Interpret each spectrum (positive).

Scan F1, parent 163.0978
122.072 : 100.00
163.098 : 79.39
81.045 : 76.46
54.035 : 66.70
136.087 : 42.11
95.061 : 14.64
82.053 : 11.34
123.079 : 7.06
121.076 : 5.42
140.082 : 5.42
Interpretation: The ion is C8H11N4+. Confidence 1.00. tR 11.1 min.
Annotated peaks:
  m/z 163.098 C8H11N4+ precursor
  m/z 136.087 C7H10N3+ (HCN lost)
  m/z 122.072 C6H8N3+ (C2H3N lost)
  m/z 121.076 C7H9N2+ (CH2N2 lost)
  m/z 95.061 C5H7N2+ (C3H4N2 lost)
  m/z 81.045 C4H5N2+ (C4H6N2 lost)
  m/z 54.035 C3H4N+ (C5H7N3 lost)

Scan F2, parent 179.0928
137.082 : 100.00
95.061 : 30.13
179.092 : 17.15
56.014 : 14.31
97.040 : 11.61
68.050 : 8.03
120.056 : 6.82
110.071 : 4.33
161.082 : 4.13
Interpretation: The ion is C8H11N4O+. Confidence 1.00. tR 11.1 min.
Annotated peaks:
  m/z 179.092 C8H11N4O+ precursor
  m/z 161.082 C8H9N4+ (H2O lost)
  m/z 137.082 C6H9N4+ (C2H2O lost)
  m/z 120.056 C6H6N3+ (C2H5NO lost)
  m/z 110.071 C5H8N3+ (C3H3NO lost)
  m/z 97.040 C4H5N2O+ (C4H6N2 lost)
  m/z 95.061 C5H7N2+ (C3H4N2O lost)
  m/z 68.050 C4H6N+ (C4H5N3O lost)
  m/z 56.014 C2H2NO+ (C6H9N3 lost)

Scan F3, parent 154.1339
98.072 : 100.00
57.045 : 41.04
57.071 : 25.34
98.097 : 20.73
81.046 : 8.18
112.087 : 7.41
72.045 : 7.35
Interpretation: Likely formula C8H15N3 ([M+H]+, ion C8H16N3+). Confidence 0.95. tR 11.2 min.
Annotated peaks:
  m/z 112.087 C5H10N3+ (C3H6 lost)
  m/z 98.097 C6H12N+ (C2H4N2 lost)
  m/z 98.072 C4H8N3+ (C4H8 lost)
  m/z 81.046 C4H5N2+ (C4H11N lost)
  m/z 57.071 C4H9+ (C4H7N3 lost)
  m/z 57.045 C2H5N2+ (C6H11N lost)

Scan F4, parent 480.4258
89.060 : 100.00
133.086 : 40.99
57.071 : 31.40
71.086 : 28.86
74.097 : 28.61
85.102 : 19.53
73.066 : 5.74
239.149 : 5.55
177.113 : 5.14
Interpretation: The ion is C26H58NO6+. Likely class: Organooxygen compounds. Confidence 0.98. tR 11.4 min.
Annotated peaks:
  m/z 239.149 C10H23O6+
  m/z 85.102 C6H13+
  m/z 73.066 C4H9O+
  m/z 71.086 C5H11+
  m/z 57.071 C4H9+

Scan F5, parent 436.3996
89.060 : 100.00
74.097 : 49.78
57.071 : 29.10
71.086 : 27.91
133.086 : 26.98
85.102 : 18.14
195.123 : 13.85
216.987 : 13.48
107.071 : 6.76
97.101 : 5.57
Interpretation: The ion is C24H54NO5+. Likely class: Organooxygen compounds. Confidence 0.99. tR 11.4 min.
Annotated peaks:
  m/z 195.123 C8H19O5+
  m/z 107.071 C4H11O3+
  m/z 97.101 C7H13+
  m/z 85.102 C6H13+
  m/z 71.086 C5H11+
  m/z 57.071 C4H9+

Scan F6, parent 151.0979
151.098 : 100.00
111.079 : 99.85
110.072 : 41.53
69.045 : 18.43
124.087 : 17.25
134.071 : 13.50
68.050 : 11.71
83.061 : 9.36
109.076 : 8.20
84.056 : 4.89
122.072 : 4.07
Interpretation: The ion is C7H11N4+. Confidence 1.00. tR 11.5 min.
Annotated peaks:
  m/z 151.098 C7H11N4+ precursor
  m/z 134.071 C7H8N3+ (NH3 lost)
  m/z 124.087 C6H10N3+ (HCN lost)
  m/z 122.072 C6H8N3+ (CH3N lost)
  m/z 110.072 C5H8N3+ (C2H3N lost)
  m/z 109.076 C6H9N2+ (CH2N2 lost)
  m/z 84.056 C3H6N3+ (C4H5N lost)
  m/z 83.061 C4H7N2+ (C3H4N2 lost)
  m/z 69.045 C3H5N2+ (C4H6N2 lost)
  m/z 68.050 C4H6N+ (C3H5N3 lost)

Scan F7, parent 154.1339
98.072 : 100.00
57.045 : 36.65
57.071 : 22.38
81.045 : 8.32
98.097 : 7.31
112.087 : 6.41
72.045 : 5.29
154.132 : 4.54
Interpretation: Likely formula C8H15N3 ([M+H]+, ion C8H16N3+). Confidence 0.95. tR 11.5 min.
Annotated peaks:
  m/z 112.087 C5H10N3+ (C3H6 lost)
  m/z 98.097 C6H12N+ (C2H4N2 lost)
  m/z 98.072 C4H8N3+ (C4H8 lost)
  m/z 81.045 C4H5N2+ (C4H11N lost)
  m/z 57.071 C4H9+ (C4H7N3 lost)
  m/z 57.045 C2H5N2+ (C6H11N lost)

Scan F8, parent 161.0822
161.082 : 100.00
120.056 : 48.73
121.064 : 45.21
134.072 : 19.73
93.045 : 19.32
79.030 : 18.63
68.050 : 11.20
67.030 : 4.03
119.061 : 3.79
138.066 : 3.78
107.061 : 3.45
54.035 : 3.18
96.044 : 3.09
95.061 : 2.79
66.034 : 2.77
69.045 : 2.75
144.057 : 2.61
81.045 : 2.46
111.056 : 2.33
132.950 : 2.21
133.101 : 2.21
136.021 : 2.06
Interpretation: The ion is C8H9N4+. Confidence 1.00. tR 11.5 min.
Annotated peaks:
  m/z 161.082 C8H9N4+ precursor
  m/z 144.057 C8H6N3+ (NH3 lost)
  m/z 134.072 C7H8N3+ (HCN lost)
  m/z 121.064 C6H7N3+•
  m/z 120.056 C6H6N3+ (C2H3N lost)
  m/z 119.061 C7H7N2+ (CH2N2 lost)
  m/z 107.061 C6H7N2+ (C2H2N2 lost)
  m/z 95.061 C5H7N2+ (C3H2N2 lost)
  m/z 93.045 C5H5N2+ (C3H4N2 lost)
  m/z 81.045 C4H5N2+ (C4H4N2 lost)
  m/z 79.030 C4H3N2+ (C4H6N2 lost)
  m/z 69.045 C3H5N2+ (C5H4N2 lost)
  m/z 68.050 C4H6N+ (C4H3N3 lost)
  m/z 67.030 C3H3N2+ (C5H6N2 lost)
  m/z 66.034 C4H4N+ (C4H5N3 lost)
  m/z 54.035 C3H4N+ (C5H5N3 lost)

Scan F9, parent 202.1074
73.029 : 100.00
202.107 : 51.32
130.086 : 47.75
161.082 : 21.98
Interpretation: The ion is C9H16NO4+. Likely class: Carboxylic acids and derivatives. Confidence 0.99. tR 11.6 min.
Annotated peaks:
  m/z 202.107 C9H16NO4+ precursor
  m/z 161.082 C7H13O4+ (C2H3N lost)
  m/z 130.086 C6H12NO2+ (C3H4O2 lost)
  m/z 73.029 C3H5O2+ (C6H11NO2 lost)

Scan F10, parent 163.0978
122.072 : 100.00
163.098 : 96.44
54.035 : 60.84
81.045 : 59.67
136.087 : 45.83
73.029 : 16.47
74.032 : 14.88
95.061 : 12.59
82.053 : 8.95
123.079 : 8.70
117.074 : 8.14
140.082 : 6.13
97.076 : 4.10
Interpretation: The ion is C8H11N4+. Confidence 1.00. tR 11.7 min.
Annotated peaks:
  m/z 163.098 C8H11N4+ precursor
  m/z 136.087 C7H10N3+ (HCN lost)
  m/z 122.072 C6H8N3+ (C2H3N lost)
  m/z 97.076 C5H9N2+ (C3H2N2 lost)
  m/z 95.061 C5H7N2+ (C3H4N2 lost)
  m/z 81.045 C4H5N2+ (C4H6N2 lost)
  m/z 54.035 C3H4N+ (C5H7N3 lost)

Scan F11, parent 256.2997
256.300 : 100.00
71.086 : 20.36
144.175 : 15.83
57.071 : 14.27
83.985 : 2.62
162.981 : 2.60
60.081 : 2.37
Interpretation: The ion is C17H38N+. Likely class: Organonitrogen compounds. Confidence 1.00. tR 11.7 min.
Annotated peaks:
  m/z 256.300 C17H38N+ precursor
  m/z 144.175 C9H22N+ (C8H16 lost)
  m/z 71.086 C5H11+ (C12H27N lost)
  m/z 60.081 C3H10N+ (C14H28 lost)
  m/z 57.071 C4H9+ (C13H29N lost)

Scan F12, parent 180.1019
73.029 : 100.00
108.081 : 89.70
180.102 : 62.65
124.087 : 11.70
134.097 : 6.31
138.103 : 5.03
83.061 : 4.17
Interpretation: The ion is C10H14NO2+. Confidence 1.00. tR 11.8 min.
Annotated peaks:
  m/z 180.102 C10H14NO2+ precursor
  m/z 134.097 C9H12N+ (CH2O2 lost)
  m/z 108.081 C7H10N+ (C3H4O2 lost)
  m/z 73.029 C3H5O2+ (C7H9N lost)

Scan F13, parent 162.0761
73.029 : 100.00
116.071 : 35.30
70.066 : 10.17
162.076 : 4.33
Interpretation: The ion is C6H12NO4+. Confidence 0.99. tR 11.9 min.
Annotated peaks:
  m/z 162.076 C6H12NO4+ precursor
  m/z 116.071 C5H10NO2+ (CH2O2 lost)
  m/z 73.029 C3H5O2+ (C3H7NO2 lost)
  m/z 70.066 C4H8N+ (C2H4O4 lost)

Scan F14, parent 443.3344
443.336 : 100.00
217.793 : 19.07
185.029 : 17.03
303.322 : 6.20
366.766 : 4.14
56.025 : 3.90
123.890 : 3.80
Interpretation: No confident match or formula. tR 12.1 min.

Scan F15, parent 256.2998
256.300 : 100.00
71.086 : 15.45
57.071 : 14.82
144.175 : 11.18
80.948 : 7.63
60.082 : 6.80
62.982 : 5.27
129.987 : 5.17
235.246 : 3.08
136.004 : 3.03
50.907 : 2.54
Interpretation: The ion is C17H38N+. Likely class: Organonitrogen compounds. Confidence 1.00. tR 12.2 min.
Annotated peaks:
  m/z 256.300 C17H38N+ precursor
  m/z 144.175 C9H22N+ (C8H16 lost)
  m/z 71.086 C5H11+ (C12H27N lost)
  m/z 60.082 C3H10N+ (C14H28 lost)
  m/z 57.071 C4H9+ (C13H29N lost)

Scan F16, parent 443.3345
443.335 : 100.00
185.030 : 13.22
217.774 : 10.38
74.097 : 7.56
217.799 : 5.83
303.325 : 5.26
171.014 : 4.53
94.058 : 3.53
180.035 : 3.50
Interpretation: Not annotated. tR 12.3 min.

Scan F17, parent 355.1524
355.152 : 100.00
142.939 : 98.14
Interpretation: No annotation. tR 13.2 min.

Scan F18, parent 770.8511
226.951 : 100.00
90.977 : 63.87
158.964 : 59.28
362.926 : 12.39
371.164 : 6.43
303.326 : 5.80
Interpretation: No annotation. tR 13.3 min.

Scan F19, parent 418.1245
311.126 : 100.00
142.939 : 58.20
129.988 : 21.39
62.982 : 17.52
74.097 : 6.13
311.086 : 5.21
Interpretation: Unknown. tR 13.4 min.

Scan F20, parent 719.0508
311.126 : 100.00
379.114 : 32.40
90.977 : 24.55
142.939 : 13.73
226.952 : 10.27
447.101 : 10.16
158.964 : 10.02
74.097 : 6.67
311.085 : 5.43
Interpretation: Unassigned. tR 13.5 min.

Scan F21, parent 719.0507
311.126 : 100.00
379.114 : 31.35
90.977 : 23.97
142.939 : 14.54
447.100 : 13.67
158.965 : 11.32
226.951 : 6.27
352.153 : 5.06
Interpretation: No annotation. tR 13.6 min.

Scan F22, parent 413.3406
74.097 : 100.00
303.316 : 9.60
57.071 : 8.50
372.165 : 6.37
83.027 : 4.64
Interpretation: Unassigned. tR 13.7 min.

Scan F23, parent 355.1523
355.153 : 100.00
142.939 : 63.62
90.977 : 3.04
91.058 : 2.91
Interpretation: Unknown. tR 13.8 min.

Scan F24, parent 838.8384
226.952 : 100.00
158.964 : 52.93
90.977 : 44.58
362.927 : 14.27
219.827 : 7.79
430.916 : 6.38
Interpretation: No confident match or formula. tR 13.8 min.

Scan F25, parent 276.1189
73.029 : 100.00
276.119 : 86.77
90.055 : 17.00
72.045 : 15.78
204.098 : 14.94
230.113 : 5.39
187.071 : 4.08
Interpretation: The ion is C10H18N3O6+. Confidence 0.96. tR 13.9 min.
Annotated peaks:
  m/z 276.119 C10H18N3O6+ precursor
  m/z 204.098 C7H14N3O4+ (C3H4O2 lost)
  m/z 187.071 C7H11N2O4+ (C3H7NO2 lost)
  m/z 90.055 C3H8NO2+ (C7H10N2O4 lost)
  m/z 73.029 C3H5O2+
  m/z 72.045 C3H6NO+

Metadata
Source given for the study: environmental samples
Acquired on: Q Exactive HF
Preparation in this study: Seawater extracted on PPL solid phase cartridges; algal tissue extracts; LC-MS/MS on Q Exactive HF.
Material: seawater dissolved organic matter
Water position: Benthos
Setting: kelp forest site 1
Extract: PPL solid phase extraction
Title: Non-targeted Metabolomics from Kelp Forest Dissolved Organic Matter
